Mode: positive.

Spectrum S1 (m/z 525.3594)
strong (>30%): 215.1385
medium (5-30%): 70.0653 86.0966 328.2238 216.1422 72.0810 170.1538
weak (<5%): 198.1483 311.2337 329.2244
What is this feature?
Ion C27H49N4O6+, likely [M+H]+ of C27H48N4O6; structure open. Retention 8.8 min.
Assigned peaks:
  70.0653: C4H8N+
  72.0810: C4H10N+
  86.0966: C5H12N+
  170.1538: C10H20NO+
  198.1483: C11H20NO2+
  215.1385: C10H19N2O3+
  328.2238: C16H30N3O4+

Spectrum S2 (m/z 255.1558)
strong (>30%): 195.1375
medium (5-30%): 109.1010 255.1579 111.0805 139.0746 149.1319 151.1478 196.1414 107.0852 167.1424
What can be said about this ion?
The ion is C14H23O4+. Retention 8.3 min.
Assigned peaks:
  107.0852: C8H11+
  109.1010: C8H13+
  111.0805: C7H11O+
  139.0746: C8H11O2+
  149.1319: C11H17+
  151.1478: C11H19+
  167.1424: C11H19O+
  195.1375: C12H19O2+
  255.1579: precursor

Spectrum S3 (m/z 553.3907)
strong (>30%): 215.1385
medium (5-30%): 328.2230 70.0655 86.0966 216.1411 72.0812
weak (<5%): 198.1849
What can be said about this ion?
Ion C29H53N4O6+, likely [M+H]+ of C29H52N4O6; structure open. Likely class: Polypeptides. Retention 10.3 min.
Assigned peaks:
  70.0655: C4H8N+
  72.0812: C4H10N+
  86.0966: C5H12N+
  198.1849: C12H24NO+
  215.1385: C10H19N2O3+
  328.2230: C16H30N3O4+

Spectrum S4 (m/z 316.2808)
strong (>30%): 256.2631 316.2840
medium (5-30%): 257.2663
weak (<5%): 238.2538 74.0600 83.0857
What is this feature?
Ion C18H38NO3+, likely [M+H]+ of C18H37NO3; structure open. Retention 10.4 min.
Assigned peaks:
  256.2631: C16H34NO+
  316.2840: precursor

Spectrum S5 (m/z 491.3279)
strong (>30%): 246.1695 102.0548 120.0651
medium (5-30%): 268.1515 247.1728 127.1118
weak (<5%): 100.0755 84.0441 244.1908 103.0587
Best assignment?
The ion is C24H47N2O8+. Retention 7.6 min.
Assigned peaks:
  100.0755: C5H10NO+
  102.0548: C4H8NO2+
  120.0651: C4H10NO3+
  127.1118: C8H15O+
  246.1695: C12H24NO4+

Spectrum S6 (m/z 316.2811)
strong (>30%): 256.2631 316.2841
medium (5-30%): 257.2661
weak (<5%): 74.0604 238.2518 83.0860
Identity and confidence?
Ion C18H38NO3+, likely [M+H]+ of C18H37NO3; structure open. Retention 10.4 min.
Assigned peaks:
  256.2631: C16H34NO+
  316.2841: precursor

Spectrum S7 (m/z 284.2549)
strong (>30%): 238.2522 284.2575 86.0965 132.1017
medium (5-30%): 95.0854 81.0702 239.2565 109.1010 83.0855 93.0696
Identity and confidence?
Ion C17H34NO2+, likely [M+H]+ of C17H33NO2; structure open. Retention 10.4 min.
Assigned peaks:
  81.0702: C6H9+
  83.0855: C6H11+
  86.0965: C5H12N+
  93.0696: C7H9+
  95.0854: C7H11+
  109.1010: C8H13+
  132.1017: C6H14NO2+
  238.2522: C16H32N+
  284.2575: precursor
Chance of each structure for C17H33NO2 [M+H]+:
  CCCCCCCCCCCC1CCCC(C(=O)O)N1 (in silico) (9%)
  CCCCCCC=CCCCCCCCC(N)C(=O)O (in silico) (8%)
  5-dodecylpyrrolidine-2-carboxylic acid, CCCCCCCCCCCCC1CCC(C(=O)O)N1 (8%)
  something else (75%)

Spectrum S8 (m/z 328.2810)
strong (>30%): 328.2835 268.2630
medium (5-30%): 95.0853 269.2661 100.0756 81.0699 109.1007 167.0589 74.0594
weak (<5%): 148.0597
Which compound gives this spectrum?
The ion is C19H38NO3+. Retention 10.3 min.
Assigned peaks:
  74.0594: C3H8NO+
  81.0699: C6H9+
  95.0853: C7H11+
  100.0756: C5H10NO+
  109.1007: C8H13+
  268.2630: C17H34NO+
  328.2835: precursor

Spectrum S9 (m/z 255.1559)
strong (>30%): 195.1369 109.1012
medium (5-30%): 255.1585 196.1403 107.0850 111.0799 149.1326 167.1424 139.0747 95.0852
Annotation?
The ion is C14H23O4+. Retention 8.3 min.
Assigned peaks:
  95.0852: C7H11+
  107.0850: C8H11+
  109.1012: C8H13+
  111.0799: C7H11O+
  139.0747: C8H11O2+
  149.1326: C11H17+
  167.1424: C11H19O+
  195.1369: C12H19O2+
  255.1585: precursor

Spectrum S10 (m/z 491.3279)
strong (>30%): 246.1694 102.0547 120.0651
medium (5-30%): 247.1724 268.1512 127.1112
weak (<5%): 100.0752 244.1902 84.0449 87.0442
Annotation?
The ion is C24H47N2O8+. Retention 7.7 min.
Assigned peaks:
  100.0752: C5H10NO+
  102.0547: C4H8NO2+
  120.0651: C4H10NO3+
  127.1112: C8H15O+
  244.1902: C13H26NO3+
  246.1694: C12H24NO4+

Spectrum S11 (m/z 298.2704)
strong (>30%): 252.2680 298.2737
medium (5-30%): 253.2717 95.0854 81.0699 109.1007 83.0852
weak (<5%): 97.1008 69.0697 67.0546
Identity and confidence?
Ion C18H36NO2+, likely [M+H]+ of C18H35NO2; structure open. Retention 11.0 min.
Assigned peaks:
  81.0699: C6H9+
  83.0852: C6H11+
  95.0854: C7H11+
  109.1007: C8H13+
  252.2680: C17H34N+
  298.2737: precursor
Chance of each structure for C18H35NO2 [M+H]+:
  2-aminooctadec-9-enoic acid, CCCCCCCCC=CCCCCCCC(N)C(=O)O (41%)
  6-dodecylpiperidine-2-carboxylic acid, CCCCCCCCCCCCC1CCCC(C(=O)O)N1 (6%)
  something else (53%)

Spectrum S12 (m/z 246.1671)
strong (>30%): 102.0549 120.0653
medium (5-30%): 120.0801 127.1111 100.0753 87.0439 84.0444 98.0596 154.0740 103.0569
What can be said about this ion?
The ion is C12H24NO4+. Retention 7.8 min.
Assigned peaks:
  84.0444: C4H6NO+
  87.0439: C4H7O2+
  98.0596: C5H8NO+
  100.0753: C5H10NO+
  102.0549: C4H8NO2+
  120.0653: C4H10NO3+
  120.0801: C8H10N+
  127.1111: C8H15O+

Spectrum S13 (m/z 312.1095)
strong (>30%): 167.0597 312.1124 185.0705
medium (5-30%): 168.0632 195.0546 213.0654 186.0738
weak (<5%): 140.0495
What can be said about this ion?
Ion C20H14N3O+, likely [M+H]+ of C20H13N3O; structure open. Retention 9.9 min.
Assigned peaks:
  140.0495: C10H6N+
  167.0597: C11H7N2+
  185.0705: C11H9N2O+
  195.0546: C12H7N2O+
  312.1124: precursor
Chance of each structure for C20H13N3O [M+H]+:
  (1H-Indol-3-yl)(9H-pyrido[3,4-b]indol-1-yl)methanone, O=C(c1c[nH]c2ccccc12)c1nccc2c1[nH]c1ccccc12 (50%)
  Marinoquinoline F, O=C(c1c[nH]c2ccccc12)c1nc2ccccc2c2cc[nH]c12 (12%)
  something else (38%)

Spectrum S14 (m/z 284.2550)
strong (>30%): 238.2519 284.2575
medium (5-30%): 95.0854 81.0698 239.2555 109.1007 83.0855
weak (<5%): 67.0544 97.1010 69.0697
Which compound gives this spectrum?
Ion C17H34NO2+, likely [M+H]+ of C17H33NO2; structure open. Retention 10.5 min.
Assigned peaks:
  67.0544: C5H7+
  81.0698: C6H9+
  83.0855: C6H11+
  95.0854: C7H11+
  97.1010: C7H13+
  109.1007: C8H13+
  238.2519: C16H32N+
  284.2575: precursor
Chance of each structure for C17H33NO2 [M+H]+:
  CCCCCCCCCCCC1CCCC(C(=O)O)N1 (in silico) (9%)
  CCCCCCC=CCCCCCCCC(N)C(=O)O (in silico) (8%)
  5-dodecylpyrrolidine-2-carboxylic acid, CCCCCCCCCCCCC1CCC(C(=O)O)N1 (8%)
  something else (75%)

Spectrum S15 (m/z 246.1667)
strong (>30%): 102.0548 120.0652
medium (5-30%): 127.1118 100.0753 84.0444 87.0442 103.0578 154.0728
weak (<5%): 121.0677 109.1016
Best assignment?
The ion is C12H24NO4+. Retention 7.6 min.
Assigned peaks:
  84.0444: C4H6NO+
  87.0442: C4H7O2+
  100.0753: C5H10NO+
  102.0548: C4H8NO2+
  120.0652: C4H10NO3+
  127.1118: C8H15O+

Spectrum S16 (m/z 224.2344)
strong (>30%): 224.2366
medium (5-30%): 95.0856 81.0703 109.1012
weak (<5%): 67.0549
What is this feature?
The ion is C15H30N+. Retention 9.8 min.
Assigned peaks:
  67.0549: C5H7+
  81.0703: C6H9+
  95.0856: C7H11+
  109.1012: C8H13+
  224.2366: precursor

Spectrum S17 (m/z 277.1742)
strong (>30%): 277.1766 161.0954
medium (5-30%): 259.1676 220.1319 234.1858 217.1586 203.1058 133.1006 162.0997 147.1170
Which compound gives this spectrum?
No confident match or formula. Retention 10.3 min.

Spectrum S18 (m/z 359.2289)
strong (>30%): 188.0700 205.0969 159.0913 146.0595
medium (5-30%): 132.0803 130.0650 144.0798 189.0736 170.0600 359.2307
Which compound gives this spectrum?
[M+H]+ of C21H30N2O3: C10:0 N-Acyl Tryptophan, CCCCCCCCCC(=O)NC(Cc1c[nH]c2ccccc12)C(=O)O. Likely class: Carboxylic acids and derivatives. Retention 11.0 min.
Assigned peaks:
  130.0650: C9H8N+ indolylmethyl (quinolinium)
  132.0803: C9H10N+ (*Cc1c[nH]c2ccccc12)
  144.0798: C10H10N+
  146.0595: C9H8NO+
  159.0913: C10H11N2+ tryptophan immonium
  170.0600: C11H8NO+
  188.0700: C11H10NO2+ (*C(Cc1c[nH]c2ccccc12)C(=O)O)
  205.0969: C11H13N2O2+ (*NC(Cc1c[nH]c2ccccc12)C(=O)O)
  359.2307: precursor
Chance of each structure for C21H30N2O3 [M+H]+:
  C10:0 N-Acyl Tryptophan, CCCCCCCCCC(=O)NC(Cc1c[nH]c2ccccc12)C(=O)O (91%)
  something else (9%)

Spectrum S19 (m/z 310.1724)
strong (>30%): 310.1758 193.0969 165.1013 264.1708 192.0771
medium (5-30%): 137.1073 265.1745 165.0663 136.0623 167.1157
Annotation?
Ion C15H24N3O4+, likely [M+H]+ of C15H23N3O4; structure open. Likely class: Carboxylic acids and derivatives. Retention 8.0 min.
Assigned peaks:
  137.1073: C8H13N2+
  165.0663: C8H9N2O2+
  165.1013: C9H13N2O+
  192.0771: C9H10N3O2+
  193.0969: C10H13N2O2+
  264.1708: C14H22N3O2+
  310.1758: precursor

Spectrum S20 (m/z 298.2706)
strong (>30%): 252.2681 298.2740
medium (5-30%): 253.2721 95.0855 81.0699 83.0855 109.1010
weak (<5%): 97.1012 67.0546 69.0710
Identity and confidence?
Ion C18H36NO2+, likely [M+H]+ of C18H35NO2; structure open. Retention 11.0 min.
Assigned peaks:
  81.0699: C6H9+
  83.0855: C6H11+
  95.0855: C7H11+
  97.1012: C7H13+
  109.1010: C8H13+
  252.2681: C17H34N+
  298.2740: precursor
Chance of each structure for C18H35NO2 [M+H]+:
  2-aminooctadec-9-enoic acid, CCCCCCCCC=CCCCCCCC(N)C(=O)O (41%)
  6-dodecylpiperidine-2-carboxylic acid, CCCCCCCCCCCCC1CCCC(C(=O)O)N1 (6%)
  something else (53%)

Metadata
Organism or sample type: Burkholderia
Instrument: impact
Extract: ethyl acetate
Time: 48 h
Medium: LB
Study: Burkholderia trimethoprim LB
Keywords: Burkholderia, Trimethoprim
